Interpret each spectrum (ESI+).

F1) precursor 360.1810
163.076 / 100 (C10H11O2+); 105.034 / 36 (C7H5O+); 91.054 / 8 (C7H7+); 268.300 / 5; 58.066 / 3
Identity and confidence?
Ion formula C20H26NO5+; adduct and structure open. Class: Benzene and substituted derivatives. Estimated probability 1.00. Eluted at 556 s.

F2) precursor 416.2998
171.065 / 100 (C8H11O4+); 153.055 / 62 (C8H9O3+); 227.128 / 36 (C12H19O4+); 125.060 / 17 (C7H9O2+); 135.044 / 8 (C8H7O2+); 107.049 / 7 (C7H7O+); 57.070 / 6 (C4H9+); 71.086 / 5 (C5H11+); 81.070 / 3; 79.055 / 2; 97.065 / 2; 75.044 / 2; 83.049 / 2; 339.253 / 1; 108.053 / 1; 57.034 / 1; 109.065 / 1; 95.086 / 1; 283.191 / 1; 109.101 / 1
What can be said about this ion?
Ion formula C22H42NO6+; adduct and structure open. Class: Carboxylic acids and derivatives. Estimated probability 0.94. Eluted at 611 s.

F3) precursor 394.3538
89.060 / 100; 195.123 / 97 (C8H19O5+); 133.086 / 46; 71.086 / 24 (C5H11+); 57.070 / 24 (C4H9+); 377.329 / 14; 177.113 / 13; 85.065 / 12 (C5H9O+); 113.097 / 12 (C7H13O+); 85.102 / 11 (C6H13+); 151.097 / 7 (C6H15O4+); 107.071 / 6 (C4H11O3+); 113.133 / 4 (C8H17+); 69.070 / 4 (C5H9+); 329.128 / 4; 143.032 / 4; 100.047 / 3; 129.054 / 3; 233.749 / 3; 87.044 / 3; 60.010 / 3; 51.906 / 3
What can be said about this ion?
C21H48NO5+; most likely C21H44O5 as [M+NH4]+. No structure assigned. Class: Organooxygen compounds. Estimated probability 0.97. Eluted at 587 s.
Candidates for C21H44O5 [M+NH4]+, with the chance of each: 2-[2-[2-(2-tridecoxyethoxy)ethoxy]ethoxy]ethanol, CCCCCCCCCCCCCOCCOCCOCCOCCO: 0.30; 2-[2-[2-[2-(11-methyldodecoxy)ethoxy]ethoxy]ethoxy]ethanol, CC(C)CCCCCCCCCCOCCOCCOCCOCCO: 0.05; not listed: 0.65

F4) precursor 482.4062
89.060 / 100; 133.086 / 66; 283.176 / 52 (C12H27O7+); 57.071 / 21 (C4H9+); 71.086 / 17 (C5H11+); 177.113 / 17; 85.101 / 13 (C6H13+); 341.306 / 8; 465.378 / 7 (C25H53O7+ loss of NH3); 283.147 / 5; 87.044 / 4 (C4H7O2+); 118.994 / 4; 226.266 / 3; 231.935 / 3
What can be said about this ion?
C25H56NO7+; most likely C25H52O7 as [M+NH4]+. No structure assigned. Class: Organooxygen compounds. Estimated probability 0.97. Eluted at 584 s.
Candidates for C25H52O7 [M+NH4]+, with the chance of each: CCCCCCCCCCCCCOCCOCCOCCOCCOCCOCCO: 0.30; CC(C)CCCCCCCCCCOCCOCCOCCOCCOCCOCCO: 0.11; not listed: 0.59

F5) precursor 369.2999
127.039 / 100 (C6H7O3+); 99.044 / 42 (C5H7O2+); 145.050 / 16 (C6H9O4+); 71.086 / 15 (C5H11+); 57.070 / 9 (C4H9+); 141.966 / 1; 248.729 / 1; 159.964 / 1
What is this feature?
C22H41O4+; most likely C22H40O4 as [M+H]+. No structure assigned. Class: Fatty Acyls. Estimated probability 0.96. Eluted at 646 s.

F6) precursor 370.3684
142.159 / 100 (C9H20N+); 370.368 / 93 (C23H48NO2+ (precursor)); 100.112 / 29 (C6H14N+); 202.180 / 8 (C11H24NO2+); 58.066 / 4 (C3H8N+); 237.112 / 4; 301.134 / 3; 209.117 / 2; 325.202 / 2; 324.148 / 2; 254.297 / 1; 281.742 / 1
Which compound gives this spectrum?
C23H48NO2+; most likely C23H47NO2 as [M+H]+. No structure assigned. Class: Fatty Acyls. Estimated probability 0.99. Eluted at 521 s.
Candidates for C23H47NO2 [M+H]+, with the chance of each: CCCCCCCCCCCCOC(=O)CCN(CCCC)CCCC (in silico): 0.15; not listed: 0.85

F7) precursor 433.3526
341.305 / 100 (C21H41O3+ loss of C3H8O3); 107.049 / 87 (C7H7O+); 267.123 / 79; 75.044 / 59 (C3H7O2+); 57.070 / 51 (C4H9+); 71.086 / 48 (C5H11+); 57.034 / 47 (C3H5O+); 85.101 / 42 (C6H13+); 95.086 / 32 (C7H11+); 109.101 / 26 (C8H13+); 415.344 / 23 (C24H47O5+ loss of H2O); 131.070 / 22 (C6H11O3+); 81.070 / 22 (C6H9+); 83.086 / 20 (C6H11+); 83.049 / 19 (C5H7O+); 97.101 / 18 (C7H13+); 123.117 / 16 (C9H15+); 69.070 / 13 (C5H9+); 415.175 / 13; 67.055 / 12 (C5H7+); 91.058 / 11; 267.269 / 10 (C18H35O+); 55.055 / 10 (C4H7+); 101.060 / 8 (C5H9O2+); 71.050 / 8 (C4H7O+); 111.117 / 8 (C8H15+); 137.133 / 7 (C10H17+); 159.081 / 6 (C11H11O+)
What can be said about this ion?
C24H49O6+; most likely C24H48O6 as [M+H]+. No structure assigned. Class: Glycerolipids. Estimated probability 0.99. Eluted at 612 s.
Candidates for C24H48O6 [M+H]+, with the chance of each: 3-(2,3-Dihydroxypropoxy)-2-hydroxypropyl stearate, CCCCCCCCCCCCCCCCCC(=O)OCC(O)COCC(O)CO: 0.47; CCCCCCCCCCCCCCCCCC(=O)OC(CO)COCC(O)CO: 0.07; [2-(2,3-dihydroxypropoxy)-3-hydroxypropyl] octadecanoate, CCCCCCCCCCCCCCCCCC(=O)OCC(CO)OCC(O)CO: 0.05; CC(C)CCCCCCCCCCCCCCC(=O)OCC(O)COCC(O)CO: 0.04; not listed: 0.37

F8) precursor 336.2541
336.254 / 100 (C20H34NO3+ (precursor)); 224.128 / 40 (C12H18NO3+); 319.300 / 10; 95.086 / 9 (C7H11+); 81.070 / 9 (C6H9+); 109.101 / 8 (C8H13+); 69.070 / 7 (C5H9+); 83.086 / 6 (C6H11+); 97.101 / 4 (C7H13+); 301.289 / 4; 123.117 / 4 (C9H15+); 121.101 / 4 (C9H13+); 67.055 / 4 (C5H7+); 57.070 / 3 (C4H9+); 135.117 / 3 (C10H15+); 133.101 / 2 (C10H13+); 114.092 / 2 (C6H12NO+); 55.055 / 2 (C4H7+); 111.117 / 2 (C8H15+); 107.086 / 2 (C8H11+); 93.070 / 2 (C7H9+); 119.085 / 2 (C9H11+); 71.086 / 2 (C5H11+); 137.133 / 2 (C10H17+); 147.117 / 2 (C11H15+); 161.133 / 2 (C12H17+); 149.133 / 2; 97.065 / 1
Which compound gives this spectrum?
Ion formula C20H34NO3+; adduct and structure open. Estimated probability 0.99. Eluted at 605 s.

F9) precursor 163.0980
54.034 / 100 (C3H4N+); 163.098 / 67 (C8H11N4+ (precursor)); 140.082 / 47; 81.045 / 37 (C4H5N2+ loss of C4H6N2); 122.071 / 36 (C6H8N3+ loss of C2H3N); 98.071 / 17 (C4H8N3+ loss of C4H3N); 123.080 / 12 (C6H9N3+•); 82.053 / 7; 99.055 / 4; 143.157 / 3; 88.953 / 3; 66.096 / 3
Annotation?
Ion formula C8H11N4+; adduct and structure open. Estimated probability 1.00. Eluted at 727 s.

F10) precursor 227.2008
95.086 / 100 (C7H11+); 151.148 / 96 (C11H19+ loss of C3H8O2); 191.180 / 95 (C14H23+ loss of 2 H2O); 109.101 / 94 (C8H13+); 69.070 / 73 (C5H9+); 121.101 / 65 (C9H13+); 149.133 / 60 (C11H17+ loss of C3H10O2); 186.186 / 57; 135.117 / 56; 123.117 / 48 (C9H15+); 83.086 / 38 (C6H11+); 107.086 / 35 (C8H11+); 85.065 / 22 (C5H9O+); 81.070 / 20 (C6H9+); 163.941 / 20; 97.101 / 20 (C7H13+); 227.200 / 16 (C14H27O2+ (precursor)); 55.055 / 14 (C4H7+); 111.117 / 13 (C8H15+); 93.070 / 12 (C7H9+); 57.071 / 12 (C4H9+); 99.081 / 12 (C6H11O+); 139.112 / 11 (C9H15O+ loss of C5H12O); 125.097 / 11 (C8H13O+); 153.128 / 10 (C10H17O+ loss of C4H10O); 209.190 / 10 (C14H25O+ loss of H2O); 97.065 / 9 (C6H9O+); 71.086 / 9 (C5H11+)
Which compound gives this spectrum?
Ion formula C14H27O2+; adduct and structure open. Estimated probability 1.00. Eluted at 465 s.

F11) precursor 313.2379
127.039 / 100 (C6H7O3+); 99.044 / 49 (C5H7O2+); 183.102 / 15 (C10H15O3+); 57.070 / 14 (C4H9+); 71.086 / 11 (C5H11+); 145.050 / 9 (C6H9O4+); 201.112 / 3; 81.070 / 3; 83.086 / 2; 299.260 / 2; 97.101 / 2; 95.086 / 2; 123.117 / 2; 81.034 / 2; 53.039 / 1; 67.055 / 1; 69.070 / 1; 141.128 / 1
Identity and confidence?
C18H33O4+; most likely C18H32O4 as [M+H]+. No structure assigned. Class: Fatty Acyls. Estimated probability 0.92. Eluted at 613 s.

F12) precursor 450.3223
173.133 / 100 (C13H17+); 255.211 / 29 (C19H27+); 327.232 / 20; 185.133 / 8 (C14H17+); 133.086 / 8; 131.086 / 3; 159.117 / 3; 89.060 / 3; 151.097 / 3; 433.295 / 2; 87.044 / 1; 265.196 / 1
What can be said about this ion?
Ion formula C26H44NO5+; adduct and structure open. Estimated probability 1.00. Eluted at 572 s.

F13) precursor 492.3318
173.133 / 100 (C13H17+); 327.232 / 30 (C22H31O2+); 255.211 / 22 (C19H27+); 87.044 / 20 (C4H7O2+); 185.133 / 7 (C14H17+); 131.085 / 3; 255.235 / 3; 487.816 / 2; 159.117 / 2; 362.881 / 2; 65.982 / 1; 157.955 / 1; 97.065 / 1
Annotation?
C28H46NO6+; most likely C28H42O6 as [M+NH4]+. No structure assigned. Class: Prenol lipids. Estimated probability 0.97. Eluted at 602 s.
Candidates for C28H42O6 [M+NH4]+, with the chance of each: CC(=O)OCCOCCOCCOC(=O)C1(C)CCCC2(C)c3ccc(C(C)C)cc3CCC12 (in silico): 0.21; not listed: 0.79

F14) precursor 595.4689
266.139 / 100 (C14H20NO4+); 248.129 / 68 (C14H18NO3+); 202.123 / 24 (C13H16NO+); 220.134 / 14 (C13H18NO2+); 378.265 / 9 (C22H36NO4+); 235.102 / 8; 210.185 / 7 (C13H24NO+); 418.698 / 7; 100.127 / 6; 368.873 / 6
What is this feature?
The ion is best explained as C34H63N2O6+. Eluted at 647 s.

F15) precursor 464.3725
222.113 / 100 (C12H16NO3+); 194.118 / 76 (C11H16NO2+); 240.124 / 51 (C12H18NO4+); 89.060 / 51; 71.086 / 46 (C5H11+); 57.070 / 30 (C4H9+); 166.123 / 26 (C10H16NO+); 176.107 / 22 (C11H14NO+); 133.086 / 22; 195.123 / 20; 85.101 / 20 (C6H13+); 447.405 / 16; 121.101 / 14 (C9H13+); 149.096 / 12 (C10H13O+); 167.107 / 12 (C10H15O2+); 148.113 / 12 (C10H14N+); 134.097 / 10 (C9H12N+); 212.129 / 8 (C11H18NO3+); 370.939 / 6; 267.122 / 6; 329.221 / 5; 56.924 / 5; 116.925 / 5
What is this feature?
Ion formula C28H50NO4+; adduct and structure open. Class: Fatty Acyls. Estimated probability 0.93. Eluted at 649 s.

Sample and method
Species: Mus musculus
MS platform: Q Exactive
Study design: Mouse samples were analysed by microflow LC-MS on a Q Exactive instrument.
Preparation in this study: Microflow LC on a Q Exactive.
Method: microflow LC, Q Exactive
Title: 07192021 samples QE data
Accession: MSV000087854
